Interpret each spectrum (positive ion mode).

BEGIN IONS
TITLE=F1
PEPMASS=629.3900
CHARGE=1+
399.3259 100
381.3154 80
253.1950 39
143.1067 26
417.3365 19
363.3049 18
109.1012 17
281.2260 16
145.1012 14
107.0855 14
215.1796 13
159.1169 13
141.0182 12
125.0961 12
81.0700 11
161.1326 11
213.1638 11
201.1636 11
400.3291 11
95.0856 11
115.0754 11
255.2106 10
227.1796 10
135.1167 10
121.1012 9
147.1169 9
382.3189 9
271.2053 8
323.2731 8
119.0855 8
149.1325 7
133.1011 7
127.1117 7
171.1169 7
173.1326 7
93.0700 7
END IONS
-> Ion C33H57O11+, likely [M+H]+ of C33H56O11; structure open. Likely class: Steroids and steroid derivatives. RT 3.8 min.
Peak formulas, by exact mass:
- 417.3365 = C27H45O3+
- 399.3259 = C27H43O2+
- 323.2731 = C24H35+
- 281.2260 = C21H29+
- 271.2053 = C19H27O+
- 255.2106 = C19H27+
- 253.1950 = C19H25+
- 227.1796 = C17H23+
- 215.1796 = C16H23+
- 213.1638 = C16H21+
- 201.1636 = C15H21+
- 173.1326 = C13H17+
- 171.1169 = C13H15+
- 161.1326 = C12H17+
- 159.1169 = C12H15+
- 149.1325 = C11H17+
- 147.1169 = C11H15+
- 145.1012 = C11H13+
- 143.1067 = C8H15O2+
- 141.0182 = C6H5O4+
- 135.1167 = C10H15+
- 133.1011 = C10H13+
- 127.1117 = C8H15O+
- 125.0961 = C8H13O+
- 121.1012 = C9H13+
- 119.0855 = C9H11+
- 115.0754 = C6H11O2+
- 109.1012 = C8H13+
- 107.0855 = C8H11+
- 95.0856 = C7H11+
- 93.0700 = C7H9+
- 81.0700 = C6H9+

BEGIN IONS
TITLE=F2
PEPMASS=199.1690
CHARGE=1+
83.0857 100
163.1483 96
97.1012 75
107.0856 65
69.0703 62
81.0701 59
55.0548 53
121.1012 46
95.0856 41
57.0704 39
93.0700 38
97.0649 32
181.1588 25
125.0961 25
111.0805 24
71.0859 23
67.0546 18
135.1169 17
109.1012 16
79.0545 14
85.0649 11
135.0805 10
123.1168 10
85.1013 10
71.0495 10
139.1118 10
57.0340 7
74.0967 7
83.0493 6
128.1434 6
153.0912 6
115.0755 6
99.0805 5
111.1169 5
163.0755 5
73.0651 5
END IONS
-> The ion is C12H23O2+. RT 3.7 min.
Peak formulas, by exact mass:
- 181.1588 = C12H21O+ loss of H2O
- 163.1483 = C12H19+ loss of 2 H2O
- 139.1118 = C9H15O+ loss of C3H8O
- 135.1169 = C10H15+ loss of C2H8O2
- 125.0961 = C8H13O+ loss of C4H10O
- 123.1168 = C9H15+ loss of C3H8O2
- 121.1012 = C9H13+ loss of C3H10O2
- 115.0755 = C6H11O2+ loss of C6H12
- 111.1169 = C8H15+ loss of C4H8O2
- 111.0805 = C7H11O+ loss of C5H12O
- 109.1012 = C8H13+ loss of C4H10O2
- 107.0856 = C8H11+ loss of C4H12O2
- 99.0805 = C6H11O+
- 97.1012 = C7H13+
- 97.0649 = C6H9O+
- 95.0856 = C7H11+
- 93.0700 = C7H9+
- 85.1013 = C6H13+
- 85.0649 = C5H9O+
- 83.0857 = C6H11+
- 83.0493 = C5H7O+
- 81.0701 = C6H9+
- 79.0545 = C6H7+
- 73.0651 = C4H9O+
- 71.0859 = C5H11+
- 71.0495 = C4H7O+
- 69.0703 = C5H9+
- 67.0546 = C5H7+
- 57.0704 = C4H9+
- 57.0340 = C3H5O+
- 55.0548 = C4H7+

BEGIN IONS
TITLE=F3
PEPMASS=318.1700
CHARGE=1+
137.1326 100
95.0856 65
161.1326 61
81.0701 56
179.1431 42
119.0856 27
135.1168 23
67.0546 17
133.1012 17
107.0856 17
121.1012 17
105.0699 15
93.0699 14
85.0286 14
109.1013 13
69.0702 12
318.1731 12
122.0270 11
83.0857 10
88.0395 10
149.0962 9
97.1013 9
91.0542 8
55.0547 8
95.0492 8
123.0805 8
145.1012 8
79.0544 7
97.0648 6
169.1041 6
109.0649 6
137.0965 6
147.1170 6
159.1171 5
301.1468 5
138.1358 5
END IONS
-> The ion is best explained as C18H24NO4+. RT 3.8 min.
Peak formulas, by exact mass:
- 318.1731 = C18H24NO4+ (precursor)
- 179.1431 = C12H19O+
- 161.1326 = C12H17+
- 159.1171 = C12H15+
- 149.0962 = C10H13O+
- 147.1170 = C11H15+
- 145.1012 = C11H13+
- 137.1326 = C10H17+
- 137.0965 = C9H13O+
- 135.1168 = C10H15+
- 133.1012 = C10H13+
- 123.0805 = C8H11O+
- 121.1012 = C9H13+
- 119.0856 = C9H11+
- 109.1013 = C8H13+
- 109.0649 = C7H9O+
- 107.0856 = C8H11+
- 105.0699 = C8H9+
- 97.1013 = C7H13+
- 97.0648 = C6H9O+
- 95.0856 = C7H11+
- 95.0492 = C6H7O+
- 93.0699 = C7H9+
- 91.0542 = C7H7+
- 88.0395 = C3H6NO2+
- 85.0286 = C4H5O2+
- 83.0857 = C6H11+
- 81.0701 = C6H9+
- 79.0544 = C6H7+
- 69.0702 = C5H9+
- 67.0546 = C5H7+
- 55.0547 = C4H7+

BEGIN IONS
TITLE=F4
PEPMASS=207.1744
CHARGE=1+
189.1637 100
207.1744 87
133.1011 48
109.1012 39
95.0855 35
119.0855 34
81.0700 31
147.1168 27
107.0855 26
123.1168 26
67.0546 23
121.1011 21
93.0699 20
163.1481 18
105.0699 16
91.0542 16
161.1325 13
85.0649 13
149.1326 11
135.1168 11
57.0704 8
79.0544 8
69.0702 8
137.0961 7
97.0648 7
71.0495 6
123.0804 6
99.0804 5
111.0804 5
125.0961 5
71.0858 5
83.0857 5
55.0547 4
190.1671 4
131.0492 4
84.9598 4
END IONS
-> The ion is C14H23O+. RT 3.8 min.
Peak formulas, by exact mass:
- 207.1744 = C14H23O+ (precursor)
- 189.1637 = C14H21+ loss of H2O
- 163.1481 = C12H19+ loss of C2H4O
- 161.1325 = C12H17+ loss of C2H6O
- 149.1326 = C11H17+ loss of C3H6O
- 147.1168 = C11H15+ loss of C3H8O
- 137.0961 = C9H13O+ loss of C5H10
- 135.1168 = C10H15+ loss of C4H8O
- 133.1011 = C10H13+ loss of C4H10O
- 125.0961 = C8H13O+ loss of C6H10
- 123.1168 = C9H15+ loss of C5H8O
- 123.0804 = C8H11O+ loss of C6H12
- 121.1011 = C9H13+ loss of C5H10O
- 119.0855 = C9H11+ loss of C5H12O
- 111.0804 = C7H11O+ loss of C7H12
- 109.1012 = C8H13+ loss of C6H10O
- 107.0855 = C8H11+
- 105.0699 = C8H9+
- 99.0804 = C6H11O+
- 97.0648 = C6H9O+
- 95.0855 = C7H11+
- 93.0699 = C7H9+
- 91.0542 = C7H7+
- 85.0649 = C5H9O+
- 83.0857 = C6H11+
- 81.0700 = C6H9+
- 79.0544 = C6H7+
- 71.0858 = C5H11+
- 71.0495 = C4H7O+
- 69.0702 = C5H9+
- 67.0546 = C5H7+
- 57.0704 = C4H9+
- 55.0547 = C4H7+

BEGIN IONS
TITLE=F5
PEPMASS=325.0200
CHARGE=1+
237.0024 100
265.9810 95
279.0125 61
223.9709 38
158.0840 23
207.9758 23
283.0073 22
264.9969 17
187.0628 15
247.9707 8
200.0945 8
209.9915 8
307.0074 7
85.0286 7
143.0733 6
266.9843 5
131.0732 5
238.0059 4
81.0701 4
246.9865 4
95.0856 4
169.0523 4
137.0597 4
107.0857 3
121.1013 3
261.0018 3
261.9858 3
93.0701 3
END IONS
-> Precursor ion composition C14H8ClF2N2O3+; no structure assigned. RT 3.3 min.
Peak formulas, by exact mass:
- 307.0074 = C14H6ClF2N2O2+ loss of H2O
- 283.0073 = C12H6ClF2N2O2+ loss of C2H2O
- 279.0125 = C13H6ClF2N2O+ loss of CH2O2
- 264.9969 = C12H4ClF2N2O+ loss of C2H4O2
- 237.0024 = C11H4ClF2N2+ loss of C3H4O3
- 209.9915 = C10H3ClF2N+
- 85.0286 = C4H5O2+

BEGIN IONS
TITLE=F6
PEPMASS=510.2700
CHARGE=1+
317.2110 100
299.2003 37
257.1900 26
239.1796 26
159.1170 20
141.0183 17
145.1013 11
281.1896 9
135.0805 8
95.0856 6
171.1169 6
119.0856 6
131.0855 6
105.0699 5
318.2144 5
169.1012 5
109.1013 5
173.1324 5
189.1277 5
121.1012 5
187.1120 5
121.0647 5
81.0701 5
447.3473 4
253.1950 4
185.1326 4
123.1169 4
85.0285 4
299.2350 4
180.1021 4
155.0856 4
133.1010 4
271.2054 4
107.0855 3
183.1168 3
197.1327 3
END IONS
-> Ion C26H40NO9+, likely [M+NH4]+ of C26H36O9; structure open. RT 3.8 min.
Peak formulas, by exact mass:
- 317.2110 = C20H29O3+
- 299.2003 = C20H27O2+
- 281.1896 = C20H25O+
- 257.1900 = C18H25O+
- 253.1950 = C19H25+
- 239.1796 = C18H23+
- 189.1277 = C13H17O+
- 187.1120 = C13H15O+
- 173.1324 = C13H17+
- 171.1169 = C13H15+
- 169.1012 = C13H13+
- 159.1170 = C12H15+
- 145.1013 = C11H13+
- 141.0183 = C6H5O4+
- 135.0805 = C9H11O+
- 131.0855 = C10H11+
- 121.1012 = C9H13+
- 121.0647 = C8H9O+
- 119.0856 = C9H11+
- 109.1013 = C8H13+
- 105.0699 = C8H9+
- 95.0856 = C7H11+
- 81.0701 = C6H9+

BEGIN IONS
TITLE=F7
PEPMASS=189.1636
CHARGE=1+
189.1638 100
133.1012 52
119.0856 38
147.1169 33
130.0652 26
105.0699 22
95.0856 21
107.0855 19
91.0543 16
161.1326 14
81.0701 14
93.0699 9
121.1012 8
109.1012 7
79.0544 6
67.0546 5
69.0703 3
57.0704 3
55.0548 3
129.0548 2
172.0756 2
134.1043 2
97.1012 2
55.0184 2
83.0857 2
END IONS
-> The ion is C14H21+. RT 3.8 min.
Peak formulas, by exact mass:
- 189.1638 = C14H21+ (precursor)
- 161.1326 = C12H17+ loss of C2H4
- 147.1169 = C11H15+ loss of C3H6
- 133.1012 = C10H13+ loss of C4H8
- 121.1012 = C9H13+ loss of C5H8
- 119.0856 = C9H11+ loss of C5H10
- 109.1012 = C8H13+ loss of C6H8
- 107.0855 = C8H11+ loss of C6H10
- 105.0699 = C8H9+ loss of C6H12
- 95.0856 = C7H11+ loss of C7H10
- 93.0699 = C7H9+ loss of C7H12
- 91.0543 = C7H7+ loss of C7H14
- 81.0701 = C6H9+
- 79.0544 = C6H7+
- 69.0703 = C5H9+
- 67.0546 = C5H7+
- 57.0704 = C4H9+
- 55.0548 = C4H7+

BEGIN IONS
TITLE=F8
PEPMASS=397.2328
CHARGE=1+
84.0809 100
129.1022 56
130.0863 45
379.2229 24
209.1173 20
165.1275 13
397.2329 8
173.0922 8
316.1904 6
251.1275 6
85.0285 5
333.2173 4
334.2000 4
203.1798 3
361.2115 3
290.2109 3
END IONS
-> Ion C20H33N2O6+, likely [M+H]+ of C20H32N2O6; structure open. RT 3.5 min.
Peak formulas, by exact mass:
- 397.2329 = C20H33N2O6+ (precursor)
- 379.2229 = C20H31N2O5+ loss of H2O
- 334.2000 = C19H28NO4+ loss of CH5NO2
- 333.2173 = C19H29N2O3+ loss of CH2O2 + H2O
- 316.1904 = C19H26NO3+ loss of CH7NO3
- 251.1275 = C14H19O4+
- 209.1173 = C12H17O3+
- 173.0922 = C7H13N2O3+
- 165.1275 = C11H17O+
- 130.0863 = C6H12NO2+
- 129.1022 = C6H13N2O+
- 85.0285 = C4H5O2+
- 84.0809 = C5H10N+

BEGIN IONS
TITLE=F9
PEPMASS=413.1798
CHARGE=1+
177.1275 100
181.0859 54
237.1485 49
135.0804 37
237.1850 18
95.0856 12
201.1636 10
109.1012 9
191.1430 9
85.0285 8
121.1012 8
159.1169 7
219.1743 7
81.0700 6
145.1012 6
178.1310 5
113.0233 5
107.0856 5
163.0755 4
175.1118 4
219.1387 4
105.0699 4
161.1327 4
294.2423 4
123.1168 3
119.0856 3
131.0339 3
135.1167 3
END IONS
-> Formula C20H28O9 ([M+H]+), rings plus double bonds: 7. No structure assigned. RT 3.4 min.
Peak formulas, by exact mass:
- 237.1850 = C15H25O2+
- 237.1485 = C14H21O3+
- 219.1743 = C15H23O+
- 201.1636 = C15H21+
- 191.1430 = C13H19O+
- 181.0859 = C10H13O3+
- 177.1275 = C12H17O+
- 159.1169 = C12H15+
- 145.1012 = C11H13+
- 135.0804 = C9H11O+
- 121.1012 = C9H13+
- 113.0233 = C5H5O3+
- 109.1012 = C8H13+
- 107.0856 = C8H11+
- 95.0856 = C7H11+
- 85.0285 = C4H5O2+
- 81.0700 = C6H9+

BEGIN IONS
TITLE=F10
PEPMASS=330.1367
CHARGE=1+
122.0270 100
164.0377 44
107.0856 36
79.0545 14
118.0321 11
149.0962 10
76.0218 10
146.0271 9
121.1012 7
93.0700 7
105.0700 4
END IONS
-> Ion C15H24NO5S+, likely [M+H]+ of C15H23NO5S; structure open. RT 3.4 min.
Peak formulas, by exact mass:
- 164.0377 = C5H10NO3S+
- 149.0962 = C10H13O+
- 146.0271 = C5H8NO2S+
- 122.0270 = C3H8NO2S+
- 121.1012 = C9H13+
- 118.0321 = C4H8NOS+
- 107.0856 = C8H11+
- 93.0700 = C7H9+
- 79.0545 = C6H7+
- 76.0218 = C2H6NS+

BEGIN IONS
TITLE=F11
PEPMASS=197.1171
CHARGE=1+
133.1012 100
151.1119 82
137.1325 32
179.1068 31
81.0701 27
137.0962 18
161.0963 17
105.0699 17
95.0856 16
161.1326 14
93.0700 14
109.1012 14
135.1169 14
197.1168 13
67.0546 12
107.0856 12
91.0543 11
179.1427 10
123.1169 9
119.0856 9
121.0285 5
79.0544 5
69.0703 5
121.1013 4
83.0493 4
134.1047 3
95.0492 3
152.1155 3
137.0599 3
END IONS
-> Level 3: related to the [M+H-H2O]+ ion of Sebacic acid, O=C(O)CCCCCCCCC(=O)O, with +C (+12.0000 Da). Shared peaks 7, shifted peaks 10. Ion formula C11H17O3+. The scaffold is a hypothesis. RT 3.3 min.
Peak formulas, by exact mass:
- 197.1168 = C11H17O3+ (precursor)
- 179.1068 = C11H15O2+ loss of H2O
- 161.0963 = C11H13O+ loss of 2 H2O
- 151.1119 = C10H15O+ loss of CH2O2
- 133.1012 = C10H13+ loss of CH2O2 + H2O
- 123.1169 = C9H15+ loss of C2H2O3
- 121.1013 = C9H13+ loss of C2H4O3
- 119.0856 = C9H11+ loss of C2H6O3
- 109.1012 = C8H13+ loss of C3H4O3
- 107.0856 = C8H11+ loss of C3H6O3
- 105.0699 = C8H9+ loss of C3H8O3
- 95.0856 = C7H11+
- 95.0492 = C6H7O+
- 93.0700 = C7H9+
- 91.0543 = C7H7+
- 83.0493 = C5H7O+
- 81.0701 = C6H9+
- 79.0544 = C6H7+
- 69.0703 = C5H9+
- 67.0546 = C5H7+

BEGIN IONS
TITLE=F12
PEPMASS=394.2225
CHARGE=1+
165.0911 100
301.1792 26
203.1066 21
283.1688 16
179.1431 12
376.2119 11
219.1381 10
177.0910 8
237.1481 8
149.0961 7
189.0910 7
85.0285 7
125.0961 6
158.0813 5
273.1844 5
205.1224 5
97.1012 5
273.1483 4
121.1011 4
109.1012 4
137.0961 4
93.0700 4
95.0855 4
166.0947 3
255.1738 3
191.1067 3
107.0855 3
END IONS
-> Ion C21H32NO6+, likely [M+H]+ of C21H31NO6; structure open. RT 3.7 min.
Peak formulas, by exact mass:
- 376.2119 = C21H30NO5+ loss of H2O
- 301.1792 = C19H25O3+ loss of C2H7NO3
- 283.1688 = C19H23O2+
- 273.1844 = C18H25O2+
- 273.1483 = C17H21O3+
- 237.1481 = C14H21O3+
- 219.1381 = C14H19O2+
- 205.1224 = C13H17O2+
- 203.1066 = C13H15O2+
- 189.0910 = C12H13O2+
- 179.1431 = C12H19O+
- 177.0910 = C11H13O2+
- 165.0911 = C10H13O2+
- 158.0813 = C7H12NO3+
- 149.0961 = C10H13O+
- 125.0961 = C8H13O+
- 121.1011 = C9H13+
- 97.1012 = C7H13+
- 85.0285 = C4H5O2+

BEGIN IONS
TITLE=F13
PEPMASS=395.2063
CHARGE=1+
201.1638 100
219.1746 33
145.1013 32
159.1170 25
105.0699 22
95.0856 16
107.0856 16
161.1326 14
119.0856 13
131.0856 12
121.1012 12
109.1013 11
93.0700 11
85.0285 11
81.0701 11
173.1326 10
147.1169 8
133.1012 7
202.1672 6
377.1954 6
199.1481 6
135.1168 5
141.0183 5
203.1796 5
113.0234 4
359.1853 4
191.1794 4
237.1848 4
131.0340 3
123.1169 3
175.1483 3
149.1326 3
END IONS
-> Ion formula probably C21H31O7+. RT 3.4 min.
Peak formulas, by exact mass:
- 377.1954 = C21H29O6+ loss of H2O
- 359.1853 = C21H27O5+ loss of 2 H2O
- 219.1746 = C15H23O+
- 203.1796 = C15H23+
- 201.1638 = C15H21+
- 199.1481 = C15H19+
- 173.1326 = C13H17+
- 161.1326 = C12H17+
- 159.1170 = C12H15+
- 147.1169 = C11H15+
- 145.1013 = C11H13+
- 141.0183 = C6H5O4+
- 135.1168 = C10H15+
- 133.1012 = C10H13+
- 131.0856 = C10H11+
- 121.1012 = C9H13+
- 119.0856 = C9H11+
- 113.0234 = C5H5O3+
- 109.1013 = C8H13+
- 107.0856 = C8H11+
- 105.0699 = C8H9+
- 95.0856 = C7H11+
- 93.0700 = C7H9+
- 85.0285 = C4H5O2+
- 81.0701 = C6H9+

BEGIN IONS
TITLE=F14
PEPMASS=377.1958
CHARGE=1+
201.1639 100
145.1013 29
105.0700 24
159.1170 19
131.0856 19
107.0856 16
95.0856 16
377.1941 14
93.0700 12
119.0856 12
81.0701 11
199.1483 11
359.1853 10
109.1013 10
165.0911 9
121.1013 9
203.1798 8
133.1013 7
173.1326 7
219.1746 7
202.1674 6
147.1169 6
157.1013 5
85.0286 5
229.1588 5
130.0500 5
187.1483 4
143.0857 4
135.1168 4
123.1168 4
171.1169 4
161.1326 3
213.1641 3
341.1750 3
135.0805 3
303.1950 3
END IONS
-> The ion is C21H29O6+. RT 3.4 min.
Peak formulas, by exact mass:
- 377.1941 = C21H29O6+ (precursor)
- 359.1853 = C21H27O5+ loss of H2O
- 229.1588 = C16H21O+
- 219.1746 = C15H23O+
- 203.1798 = C15H23+
- 201.1639 = C15H21+
- 199.1483 = C15H19+
- 187.1483 = C14H19+
- 173.1326 = C13H17+
- 165.0911 = C10H13O2+
- 159.1170 = C12H15+
- 157.1013 = C12H13+
- 147.1169 = C11H15+
- 145.1013 = C11H13+
- 143.0857 = C11H11+
- 135.1168 = C10H15+
- 133.1013 = C10H13+
- 131.0856 = C10H11+
- 121.1013 = C9H13+
- 119.0856 = C9H11+
- 109.1013 = C8H13+
- 107.0856 = C8H11+
- 105.0700 = C8H9+
- 95.0856 = C7H11+
- 93.0700 = C7H9+
- 85.0286 = C4H5O2+
- 81.0701 = C6H9+

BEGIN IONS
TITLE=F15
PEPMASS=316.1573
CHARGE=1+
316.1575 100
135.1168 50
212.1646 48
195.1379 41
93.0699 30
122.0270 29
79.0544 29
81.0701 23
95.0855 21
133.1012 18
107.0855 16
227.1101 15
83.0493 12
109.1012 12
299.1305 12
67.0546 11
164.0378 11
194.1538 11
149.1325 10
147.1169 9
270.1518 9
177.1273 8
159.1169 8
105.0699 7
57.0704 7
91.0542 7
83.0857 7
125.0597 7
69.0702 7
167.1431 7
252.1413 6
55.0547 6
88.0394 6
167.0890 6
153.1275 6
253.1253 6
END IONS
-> Ion formula probably C15H26NO4S+. RT 3.5 min.
Peak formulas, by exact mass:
- 316.1575 = C15H26NO4S+ (precursor)
- 299.1305 = C15H23O4S+ loss of NH3
- 270.1518 = C14H24NO2S+ loss of CH2O2
- 253.1253 = C14H21O2S+ loss of CH5NO2
- 252.1413 = C14H22NOS+ loss of CH2O2 + H2O
- 227.1101 = C12H19O2S+ loss of C3H7NO2
- 212.1646 = C12H22NO2+
- 195.1379 = C12H19O2+
- 194.1538 = C12H20NO+
- 177.1273 = C12H17O+
- 167.1431 = C11H19O+
- 167.0890 = C10H15S+
- 164.0378 = C5H10NO3S+
- 159.1169 = C12H15+
- 153.1275 = C10H17O+
- 149.1325 = C11H17+
- 147.1169 = C11H15+
- 135.1168 = C10H15+
- 133.1012 = C10H13+
- 125.0597 = C7H9O2+
- 122.0270 = C3H8NO2S+
- 109.1012 = C8H13+
- 107.0855 = C8H11+
- 105.0699 = C8H9+
- 95.0855 = C7H11+
- 93.0699 = C7H9+
- 91.0542 = C7H7+
- 88.0394 = C3H6NO2+
- 83.0857 = C6H11+
- 83.0493 = C5H7O+
- 81.0701 = C6H9+
- 79.0544 = C6H7+
- 69.0702 = C5H9+
- 67.0546 = C5H7+
- 57.0704 = C4H9+
- 55.0547 = C4H7+

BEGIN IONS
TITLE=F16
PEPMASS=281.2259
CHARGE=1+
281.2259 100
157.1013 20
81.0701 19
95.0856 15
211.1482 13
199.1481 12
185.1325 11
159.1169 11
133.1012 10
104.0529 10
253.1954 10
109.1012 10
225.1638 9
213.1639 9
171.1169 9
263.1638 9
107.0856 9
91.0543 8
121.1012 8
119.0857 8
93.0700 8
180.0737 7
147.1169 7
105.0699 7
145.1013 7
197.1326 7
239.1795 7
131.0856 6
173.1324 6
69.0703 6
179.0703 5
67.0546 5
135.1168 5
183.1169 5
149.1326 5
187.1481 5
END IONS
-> The ion is C21H29+. RT 3.7 min.
Peak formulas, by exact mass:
- 281.2259 = C21H29+ (precursor)
- 253.1954 = C19H25+ loss of C2H4
- 239.1795 = C18H23+ loss of C3H6
- 225.1638 = C17H21+ loss of C4H8
- 213.1639 = C16H21+ loss of C5H8
- 211.1482 = C16H19+ loss of C5H10
- 199.1481 = C15H19+ loss of C6H10
- 197.1326 = C15H17+ loss of C6H12
- 187.1481 = C14H19+ loss of C7H10
- 185.1325 = C14H17+ loss of C7H12
- 183.1169 = C14H15+ loss of C7H14
- 173.1324 = C13H17+
- 171.1169 = C13H15+
- 159.1169 = C12H15+
- 157.1013 = C12H13+
- 149.1326 = C11H17+
- 147.1169 = C11H15+
- 145.1013 = C11H13+
- 135.1168 = C10H15+
- 133.1012 = C10H13+
- 131.0856 = C10H11+
- 121.1012 = C9H13+
- 119.0857 = C9H11+
- 109.1012 = C8H13+
- 107.0856 = C8H11+
- 105.0699 = C8H9+
- 95.0856 = C7H11+
- 93.0700 = C7H9+
- 91.0543 = C7H7+
- 81.0701 = C6H9+
- 69.0703 = C5H9+
- 67.0546 = C5H7+

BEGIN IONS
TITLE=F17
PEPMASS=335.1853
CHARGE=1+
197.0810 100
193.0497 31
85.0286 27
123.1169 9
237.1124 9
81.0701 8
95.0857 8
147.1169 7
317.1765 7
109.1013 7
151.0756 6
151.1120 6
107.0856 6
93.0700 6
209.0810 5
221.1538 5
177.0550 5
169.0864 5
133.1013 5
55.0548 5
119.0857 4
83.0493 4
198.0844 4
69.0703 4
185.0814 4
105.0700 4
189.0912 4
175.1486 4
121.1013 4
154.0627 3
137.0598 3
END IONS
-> The ion is C19H27O5+. RT 3.4 min.
Peak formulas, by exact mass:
- 317.1765 = C19H25O4+ loss of H2O
- 237.1124 = C13H17O4+ loss of C6H10O
- 221.1538 = C14H21O2+
- 209.0810 = C11H13O4+
- 197.0810 = C10H13O4+
- 193.0497 = C10H9O4+
- 177.0550 = C10H9O3+
- 169.0864 = C9H13O3+
- 151.1120 = C10H15O+
- 151.0756 = C9H11O2+
- 147.1169 = C11H15+
- 133.1013 = C10H13+
- 123.1169 = C9H15+
- 119.0857 = C9H11+
- 109.1013 = C8H13+
- 107.0856 = C8H11+
- 95.0857 = C7H11+
- 93.0700 = C7H9+
- 85.0286 = C4H5O2+
- 83.0493 = C5H7O+
- 81.0701 = C6H9+
- 55.0548 = C4H7+

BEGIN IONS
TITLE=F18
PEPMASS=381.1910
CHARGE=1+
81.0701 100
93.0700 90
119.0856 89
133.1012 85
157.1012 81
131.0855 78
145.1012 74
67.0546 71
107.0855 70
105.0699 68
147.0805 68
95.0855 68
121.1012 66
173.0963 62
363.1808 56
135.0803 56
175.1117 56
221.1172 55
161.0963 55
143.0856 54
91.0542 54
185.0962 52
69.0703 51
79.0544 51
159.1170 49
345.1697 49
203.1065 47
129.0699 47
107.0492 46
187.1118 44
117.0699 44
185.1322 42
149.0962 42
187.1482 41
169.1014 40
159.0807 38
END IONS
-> Ion C20H29O7+, likely [M+H]+ of C20H28O7; structure open. RT 3.6 min.
Peak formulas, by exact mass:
- 363.1808 = C20H27O6+ loss of H2O
- 345.1697 = C20H25O5+ loss of 2 H2O
- 221.1172 = C13H17O3+
- 203.1065 = C13H15O2+
- 187.1482 = C14H19+
- 187.1118 = C13H15O+
- 185.1322 = C14H17+
- 185.0962 = C13H13O+
- 175.1117 = C12H15O+
- 173.0963 = C12H13O+
- 169.1014 = C13H13+
- 161.0963 = C11H13O+
- 159.1170 = C12H15+
- 159.0807 = C11H11O+
- 157.1012 = C12H13+
- 149.0962 = C10H13O+
- 147.0805 = C10H11O+
- 145.1012 = C11H13+
- 143.0856 = C11H11+
- 135.0803 = C9H11O+
- 133.1012 = C10H13+
- 131.0855 = C10H11+
- 129.0699 = C10H9+
- 121.1012 = C9H13+
- 119.0856 = C9H11+
- 117.0699 = C9H9+
- 107.0855 = C8H11+
- 107.0492 = C7H7O+
- 105.0699 = C8H9+
- 95.0855 = C7H11+
- 93.0700 = C7H9+
- 91.0542 = C7H7+
- 81.0701 = C6H9+
- 79.0544 = C6H7+
- 69.0703 = C5H9+
- 67.0546 = C5H7+

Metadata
Source: Homo sapiens
Acquired on: Q Exactive
Study design: Metabolomics of human urine, feces and swabs of skin, oral, nasal, anal and vaginal sites from women living along an urbanization gradient, from jungle villages to the city. The design compares rural and urban living within each body site.
Method: C18 positive ESI, Q Exactive
Material: urine
Extract: methanol
Clinical group: healthy
Title: Amerindians UrbanizationGradient
MassIVE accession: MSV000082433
